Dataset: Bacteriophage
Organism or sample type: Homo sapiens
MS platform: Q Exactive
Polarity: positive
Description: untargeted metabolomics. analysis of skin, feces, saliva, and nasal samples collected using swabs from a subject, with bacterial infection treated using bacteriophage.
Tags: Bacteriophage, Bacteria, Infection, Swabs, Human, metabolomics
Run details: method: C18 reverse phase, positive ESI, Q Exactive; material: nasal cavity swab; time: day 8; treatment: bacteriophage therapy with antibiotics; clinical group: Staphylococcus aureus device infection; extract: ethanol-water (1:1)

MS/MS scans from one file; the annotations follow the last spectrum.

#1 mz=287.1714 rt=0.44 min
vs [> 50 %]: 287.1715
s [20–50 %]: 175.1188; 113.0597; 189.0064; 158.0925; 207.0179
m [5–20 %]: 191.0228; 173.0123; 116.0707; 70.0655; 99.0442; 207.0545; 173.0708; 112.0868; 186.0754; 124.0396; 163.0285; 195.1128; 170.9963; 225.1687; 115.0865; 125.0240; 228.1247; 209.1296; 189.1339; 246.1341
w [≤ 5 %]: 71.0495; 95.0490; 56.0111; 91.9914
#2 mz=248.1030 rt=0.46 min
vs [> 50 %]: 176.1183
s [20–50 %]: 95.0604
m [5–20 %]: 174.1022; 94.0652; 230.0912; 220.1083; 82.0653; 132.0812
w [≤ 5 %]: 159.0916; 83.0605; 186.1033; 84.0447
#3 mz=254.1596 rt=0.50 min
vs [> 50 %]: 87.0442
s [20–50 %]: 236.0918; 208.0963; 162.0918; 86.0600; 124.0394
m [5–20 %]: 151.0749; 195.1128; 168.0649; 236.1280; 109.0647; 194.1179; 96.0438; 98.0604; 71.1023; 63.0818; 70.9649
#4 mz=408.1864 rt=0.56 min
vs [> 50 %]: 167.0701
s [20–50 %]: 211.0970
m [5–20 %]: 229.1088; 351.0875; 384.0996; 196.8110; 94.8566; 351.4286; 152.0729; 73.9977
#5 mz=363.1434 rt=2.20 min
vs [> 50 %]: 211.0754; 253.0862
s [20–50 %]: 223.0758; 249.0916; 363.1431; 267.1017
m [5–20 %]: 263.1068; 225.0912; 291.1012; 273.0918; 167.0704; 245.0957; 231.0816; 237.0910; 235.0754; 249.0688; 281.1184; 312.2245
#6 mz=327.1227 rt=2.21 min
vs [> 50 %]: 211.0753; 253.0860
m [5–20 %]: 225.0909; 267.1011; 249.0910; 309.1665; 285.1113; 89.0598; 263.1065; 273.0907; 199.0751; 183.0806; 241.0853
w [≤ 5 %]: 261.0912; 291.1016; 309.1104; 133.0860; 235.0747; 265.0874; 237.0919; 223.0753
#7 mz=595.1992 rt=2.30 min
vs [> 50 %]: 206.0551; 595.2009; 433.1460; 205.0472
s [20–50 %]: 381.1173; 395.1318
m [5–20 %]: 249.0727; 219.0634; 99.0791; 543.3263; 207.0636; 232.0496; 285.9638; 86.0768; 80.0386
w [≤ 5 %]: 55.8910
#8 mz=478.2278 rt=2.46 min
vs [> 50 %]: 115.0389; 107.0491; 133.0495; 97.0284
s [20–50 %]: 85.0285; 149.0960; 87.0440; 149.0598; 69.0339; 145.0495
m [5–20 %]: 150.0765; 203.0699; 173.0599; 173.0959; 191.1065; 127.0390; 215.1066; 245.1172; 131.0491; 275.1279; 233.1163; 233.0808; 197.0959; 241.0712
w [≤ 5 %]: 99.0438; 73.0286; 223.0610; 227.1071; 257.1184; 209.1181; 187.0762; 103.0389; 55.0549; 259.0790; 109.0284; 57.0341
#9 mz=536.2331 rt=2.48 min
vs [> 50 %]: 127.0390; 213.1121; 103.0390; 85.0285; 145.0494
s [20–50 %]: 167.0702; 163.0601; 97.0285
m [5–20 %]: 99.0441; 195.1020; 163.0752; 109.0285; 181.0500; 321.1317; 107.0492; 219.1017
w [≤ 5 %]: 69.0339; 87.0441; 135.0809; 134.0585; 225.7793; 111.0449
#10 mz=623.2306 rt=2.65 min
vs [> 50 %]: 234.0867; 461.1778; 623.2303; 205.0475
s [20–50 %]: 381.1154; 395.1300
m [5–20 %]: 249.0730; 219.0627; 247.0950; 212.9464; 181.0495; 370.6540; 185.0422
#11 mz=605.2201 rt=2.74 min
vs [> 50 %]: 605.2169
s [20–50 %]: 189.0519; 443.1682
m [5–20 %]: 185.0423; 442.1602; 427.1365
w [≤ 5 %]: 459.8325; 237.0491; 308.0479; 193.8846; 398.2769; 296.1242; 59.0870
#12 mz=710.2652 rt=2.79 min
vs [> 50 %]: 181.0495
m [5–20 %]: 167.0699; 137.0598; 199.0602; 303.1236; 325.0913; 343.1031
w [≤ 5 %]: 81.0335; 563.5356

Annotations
1 (287.1714): C12H23N4O4+; most likely C12H22N4O4 as [M+H]+. No structure assigned. Class: Carboxylic acids and derivatives.
Peak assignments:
- 70.0655 = C4H8N+
- 71.0495 = C4H7O+
- 95.0490 = C6H7O+
- 99.0442 = C5H7O2+
- 112.0868 = C5H10N3+
- 113.0597 = C6H9O2+
- 115.0865 = C5H11N2O+
- 116.0707 = C5H10NO2+
- 124.0396 = C6H6NO2+
- 125.0240 = C6H5O3+
- 158.0925 = C6H12N3O2+
- 173.0708 = C10H9N2O+
- 175.1188 = C6H15N4O2+
- 186.0754 = C8H12NO4+
- 189.1339 = C7H17N4O2+ loss of C5H6O2
- 195.1128 = C10H15N2O2+ loss of C2H8N2O2
- 287.1715 = C12H23N4O4+ precursor
Structure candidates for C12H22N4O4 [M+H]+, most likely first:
- CC(=O)CCCC(=O)NC(CCCNC(=N)N)C(=O)O (in silico), p=12%
- other, p=88%
2 (248.1030): The ion is C12H14N3O3+. Class: Carboxylic acids and derivatives.
Peak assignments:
- 82.0653 = C5H8N+
- 83.0605 = C4H7N2+
- 94.0652 = C6H8N+
- 95.0604 = C5H7N2+
- 132.0812 = C9H10N+
- 159.0916 = C10H11N2+ loss of C2H3NO3
- 174.1022 = C10H12N3+ loss of C2H2O3
- 176.1183 = C10H14N3+ loss of C2O3
- 220.1083 = C11H14N3O2+ loss of CO
3 (254.1596): The ion is C10H24NO6+. Another ion of the same compound would help confirm this.
Peak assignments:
- 86.0600 = C4H8NO+
- 87.0442 = C4H7O2+
- 96.0438 = C5H6NO+
- 98.0604 = C5H8NO+
- 109.0647 = C7H9O+
- 124.0394 = C6H6NO2+
- 151.0749 = C9H11O2+
4 (408.1864): C17H30NO10+; most likely C17H26O10 as [M+NH4]+. No structure assigned.
Peak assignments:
- 167.0701 = C9H11O3+
- 211.0970 = C11H15O4+
- 229.1088 = C14H15NO2+•
Structure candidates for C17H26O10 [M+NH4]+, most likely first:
- COc1cc(CC(O)CO)cc(OC)c1OC1OC(CO)C(O)C(O)C1O, p=52%
- Todatriol glucoside, COc1cc(CC(O)COC2OC(CO)C(O)C(O)C2O)cc(O)c1OC, p=10%
- COc1cc(CC(O)COC2OC(CO)C(O)C(O)C2O)cc(OC)c1O, p=6%
- other, p=32%
5 (363.1434): The ion is C19H23O7+.
Peak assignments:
- 167.0704 = C9H11O3+
- 211.0754 = C14H11O2+
- 225.0912 = C15H13O2+
- 235.0754 = C16H11O2+
- 237.0910 = C16H13O2+
- 245.0957 = C18H13O+
- 249.0916 = C17H13O2+
- 253.0862 = C16H13O3+
- 263.1068 = C18H15O2+
- 267.1017 = C17H15O3+ loss of C2H8O4
- 273.0918 = C19H13O2+ loss of H10O5
- 291.1012 = C19H15O3+ loss of H8O4
- 363.1431 = C19H23O7+ precursor
6 (327.1227): The ion is C19H19O5+.
Peak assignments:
- 183.0806 = C13H11O+
- 199.0751 = C13H11O2+
- 211.0753 = C14H11O2+
- 225.0909 = C15H13O2+
- 241.0853 = C15H13O3+ loss of C4H6O2
- 249.0910 = C17H13O2+ loss of C2H6O3
- 253.0860 = C16H13O3+ loss of C3H6O2
- 261.0912 = C18H13O2+ loss of CH6O3
- 263.1065 = C18H15O2+ loss of CH2O2 + H2O
- 267.1011 = C17H15O3+ loss of C2H4O2
- 273.0907 = C19H13O2+ loss of 3 H2O
- 285.1113 = C17H17O4+ loss of C2H2O
- 291.1016 = C19H15O3+ loss of 2 H2O
7 (595.1992): C26H36NaO14+; most likely C26H36O14 as [M+Na]+. No structure assigned. Class: Lignan glycosides.
Peak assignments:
- 205.0472 = C9H10NaO4+
- 206.0551 = C9H11NaO4+•
- 207.0636 = C9H12NaO4+
- 219.0634 = C10H12NaO4+
- 249.0727 = C11H14NaO5+
- 381.1173 = C18H21O9+
- 395.1318 = C17H24NaO9+
- 433.1460 = C20H26NaO9+
- 595.2009 = C26H36NaO14+ precursor
Structure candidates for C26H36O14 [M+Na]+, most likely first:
- COc1cc(CO)cc(OC)c1OC(CO)C(O)c1cc(OC)c(OC2OC(CO)C(O)C(O)C2O)c(OC)c1 (in silico), p=20%
- other, p=80%
8 (478.2278): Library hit: CC(CCc1ccc(O)cc1)OC1OC(COC2OCC(O)(CO)C2O)C(O)C(O)C1O; C21H32O11; [M+NH4]+. Stereochemistry is not determined. Compound class: Fatty Acyls.
Peak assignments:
- 55.0549 = C4H7+
- 57.0341 = C3H5O+
- 69.0339 = C4H5O+
- 73.0286 = C3H5O2+
- 85.0285 = C4H5O2+
- 87.0440 = C4H7O2+
- 97.0284 = C5H5O2+
- 99.0438 = C5H7O2+
- 103.0389 = C4H7O3+
- 107.0491 = C7H7O+
- 109.0284 = C6H5O2+
- 115.0389 = C5H7O3+
- 127.0390 = C6H7O3+
- 131.0491 = C9H7O+
- 133.0495 = C5H9O4+
- 145.0495 = C6H9O4+
- 149.0598 = C9H9O2+
- 149.0960 = C10H13O+
- 150.0765 = C5H12NO4+
- 173.0599 = C11H9O2+
- 173.0959 = C12H13O+
- 187.0762 = C12H11O2+
- 191.1065 = C12H15O2+
- 197.0959 = C14H13O+
- 203.0699 = C12H11O3+
- 215.1066 = C14H15O2+
- 227.1071 = C15H15O2+
- 233.0808 = C13H13O4+
- 233.1163 = C14H17O3+
- 245.1172 = C15H17O3+
9 (536.2331): C23H38NO13+; most likely C23H34O13 as [M+NH4]+. No structure assigned.
Peak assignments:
- 69.0339 = C4H5O+
- 85.0285 = C4H5O2+
- 87.0441 = C4H7O2+
- 97.0285 = C5H5O2+
- 99.0441 = C5H7O2+
- 103.0390 = C4H7O3+
- 107.0492 = C7H7O+
- 109.0285 = C6H5O2+
- 127.0390 = C6H7O3+
- 135.0809 = C9H11O+
- 145.0494 = C6H9O4+
- 163.0601 = C6H11O5+
- 163.0752 = C10H11O2+
- 167.0702 = C9H11O3+
- 181.0500 = C9H9O4+
- 195.1020 = C11H15O3+
- 213.1121 = C11H17O4+
- 219.1017 = C13H15O3+
10 (623.2306): C28H40NaO14+; most likely C28H40O14 as [M+Na]+. No structure assigned. Class: Lignan glycosides.
Peak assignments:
- 181.0495 = C9H9O4+
- 185.0422 = C6H10NaO5+
- 205.0475 = C9H10NaO4+
- 219.0627 = C10H12NaO4+
- 234.0867 = C11H15NaO4+•
- 247.0950 = C12H16NaO4+
- 249.0730 = C11H14NaO5+
- 381.1154 = C16H22NaO9+
- 461.1778 = C22H30NaO9+
- 623.2303 = C28H40NaO14+ precursor
Structure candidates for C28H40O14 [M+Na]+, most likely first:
- COc1cc(CCCO)cc(OC)c1OC(CO)C(O)c1cc(OC)c(OC2OC(CO)C(O)C(O)C2O)c(OC)c1 (in silico), p=16%
- other, p=84%
11 (605.2201): Formula only (level 4): C23H36ClF3N4O9, [M+H]+.
Peak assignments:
- 185.0423 = C6H8F3O3+
- 605.2169 = C23H37ClF3N4O9+ precursor
12 (710.2652): C33H44NO16+; most likely C33H40O16 as [M+NH4]+. No structure assigned. Class: Tannins.
Peak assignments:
- 137.0598 = C8H9O2+
- 167.0699 = C9H11O3+
- 181.0495 = C9H9O4+
- 199.0602 = C9H11O5+
- 303.1236 = C17H19O5+
- 325.0913 = C15H17O8+
- 343.1031 = C15H19O9+
